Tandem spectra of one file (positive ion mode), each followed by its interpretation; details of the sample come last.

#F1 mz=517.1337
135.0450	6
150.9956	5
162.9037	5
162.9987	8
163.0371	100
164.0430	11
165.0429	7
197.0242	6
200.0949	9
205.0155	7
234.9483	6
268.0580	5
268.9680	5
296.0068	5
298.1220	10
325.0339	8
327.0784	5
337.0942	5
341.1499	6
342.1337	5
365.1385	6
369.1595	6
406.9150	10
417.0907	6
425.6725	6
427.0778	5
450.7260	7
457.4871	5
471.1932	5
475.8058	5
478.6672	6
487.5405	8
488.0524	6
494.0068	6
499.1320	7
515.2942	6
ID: The ion is C25H25O12+. (p = 0.92). tR 2.8 min.
Annotated peaks: 135.0450 C8H7O2+; 163.0371 C9H7O3+; 325.0339 C17H9O7+ (C8H16O5 lost); 365.1385 C22H21O5+ (C3H4O7 lost); 417.0907 C24H17O7+ (CH8O5 lost); 427.0778 C25H15O7+ (H10O5 lost)

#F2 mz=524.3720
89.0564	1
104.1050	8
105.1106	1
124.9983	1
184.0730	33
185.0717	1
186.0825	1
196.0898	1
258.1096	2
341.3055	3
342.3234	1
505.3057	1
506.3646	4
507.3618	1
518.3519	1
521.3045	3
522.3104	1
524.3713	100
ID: LPC 18:0, C26H54NO7P, [M+H]+ (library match). Compound class: lysophosphatidylcholine. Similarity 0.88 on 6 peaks. tR 4.8 min.
Annotated peaks: 104.1050 C5H14NO+; 341.3055 C21H41O3+ (C5H14NO4P lost); 524.3713 C26H55NO7P+ (precursor)

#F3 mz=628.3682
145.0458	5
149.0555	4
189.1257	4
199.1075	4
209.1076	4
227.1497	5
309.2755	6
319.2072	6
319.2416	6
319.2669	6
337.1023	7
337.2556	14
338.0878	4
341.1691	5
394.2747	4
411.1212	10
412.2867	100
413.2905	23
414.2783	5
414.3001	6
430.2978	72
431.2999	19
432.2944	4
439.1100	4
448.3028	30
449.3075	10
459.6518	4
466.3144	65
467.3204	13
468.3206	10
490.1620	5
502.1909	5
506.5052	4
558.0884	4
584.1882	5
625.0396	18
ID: Ion C32H54NO11+, likely [M+H]+ of C32H53NO11; structure open. Class: Steroids and steroid derivatives. (p = 0.94). tR 3.2 min.
Possible structures for C32H53NO11 [M+H]+ (probability): CC(CCC(=O)NCC(=O)O)C1CCC2C3C(O)CC4CC(OC5OC(CO)C(O)C(O)C5O)CCC4(C)C3CC(O)C12C (in silico): 0.08; CC(CCC(=O)NCC(=O)O)C1CCC2C3C(O)CC4CC(O)CCC4(C)C3CC(OC3OC(CO)C(O)C(O)C3O)C12C (in silico): 0.05; CC(CCC(=O)NCC(=O)O)C1CCC2C3C(OC4OC(CO)C(O)C(O)C4O)CC4CC(O)CCC4(C)C3CC(O)C12C (in silico): 0.03; none of these: 0.84
Annotated peaks: 189.1257 C13H17O+; 309.2755 C20H37O2+; 319.2416 C24H31+; 337.2556 C17H37O6+; 338.0878 C15H16NO8+; 394.2747 C19H40NO7+; 412.2867 C19H42NO8+; 414.3001 C26H40NO3+; 430.2978 C26H40NO4+ (C6H14O7 lost); 448.3028 C26H42NO5+ (C6H12O6 lost); 466.3144 C26H44NO6+ (C6H10O5 lost)

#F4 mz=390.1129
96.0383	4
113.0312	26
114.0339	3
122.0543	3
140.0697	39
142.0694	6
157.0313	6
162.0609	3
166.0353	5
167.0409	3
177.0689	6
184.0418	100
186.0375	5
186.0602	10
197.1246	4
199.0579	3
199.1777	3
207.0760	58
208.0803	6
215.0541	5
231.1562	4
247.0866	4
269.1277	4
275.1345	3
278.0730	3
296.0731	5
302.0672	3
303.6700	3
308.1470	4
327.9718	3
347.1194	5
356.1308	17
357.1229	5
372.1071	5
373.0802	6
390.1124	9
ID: C18H19N3O5S, [M+H]+: cefprozil or an isomer (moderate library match). CC=CC1=C(C(=O)O)N2C(=O)C(NC(=O)C(N)c3ccc(O)cc3)C2SC1. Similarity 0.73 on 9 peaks. tR 2.3 min.
Annotated peaks: 140.0697 C7H10NO2+; 157.0313 C7H9O2S+; 184.0418 C8H10NO2S+; 207.0760 C10H11N2O3+ (C8H9NO2S lost); 373.0802 C18H17N2O5S+ (NH3 lost); 390.1124 C18H20N3O5S+ (precursor)

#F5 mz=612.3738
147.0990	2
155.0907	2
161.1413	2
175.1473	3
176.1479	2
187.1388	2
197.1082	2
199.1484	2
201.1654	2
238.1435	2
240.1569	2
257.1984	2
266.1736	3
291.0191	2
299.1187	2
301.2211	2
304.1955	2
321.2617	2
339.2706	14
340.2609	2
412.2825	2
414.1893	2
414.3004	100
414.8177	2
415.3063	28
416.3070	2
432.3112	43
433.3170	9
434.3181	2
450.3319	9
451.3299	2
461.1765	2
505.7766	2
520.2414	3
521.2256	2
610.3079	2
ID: Ion C32H54NO10+, likely [M+H]+ of C32H53NO10; structure open. Class: Steroids and steroid derivatives. (p = 0.92). tR 3.4 min.
Possible structures for C32H53NO10 [M+H]+ (probability): CC(CCC(=O)NCC(=O)O)C1CCC2C3C(O)CC4CC(OC5OC(CO)C(O)C(O)C5O)CCC4(C)C3CCC12C (in silico): 0.09; CC(CCC(=O)NCC(=O)O)C1CCC2C3CCC4CC(OC5OC(CO)C(O)C(O)C5O)CCC4(C)C3CC(O)C12C: 0.06; CC(CCC(=O)NCC(=O)O)C1CCC2C3C(OC4OC(CO)C(O)C(O)C4O)CC4CC(O)CCC4(C)C3CCC12C (in silico): 0.03; none of these: 0.82
Annotated peaks: 414.3004 C26H40NO3+ (C6H14O7 lost); 432.3112 C26H42NO4+ (C6H12O6 lost)

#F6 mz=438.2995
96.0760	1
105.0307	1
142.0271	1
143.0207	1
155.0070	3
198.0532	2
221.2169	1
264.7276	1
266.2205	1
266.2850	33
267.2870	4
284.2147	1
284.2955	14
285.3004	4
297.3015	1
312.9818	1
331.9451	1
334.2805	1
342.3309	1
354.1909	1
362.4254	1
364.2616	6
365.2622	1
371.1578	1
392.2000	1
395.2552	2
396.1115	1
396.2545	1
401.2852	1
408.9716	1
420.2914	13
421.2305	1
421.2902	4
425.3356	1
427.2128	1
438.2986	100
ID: Ion C21H45NO6P+, likely [M+H]+ of C21H44NO6P; structure open. Class: Glycerophospholipids. (p = 0.93). tR 4.5 min.
Annotated peaks: 266.2850 C18H36N+ (C3H9O6P lost); 284.2955 C18H38NO+ (C3H7O5P lost); 364.2616 C18H39NO4P+ (C3H6O2 lost); 395.2552 C19H40O6P+ (C2H5N lost); 438.2986 C21H45NO6P+ (precursor)

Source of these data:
Organism: Homo sapiens
MS platform: maXis
Clinical group: healthy
Material: feces
Title: DrugMetabolism
Repository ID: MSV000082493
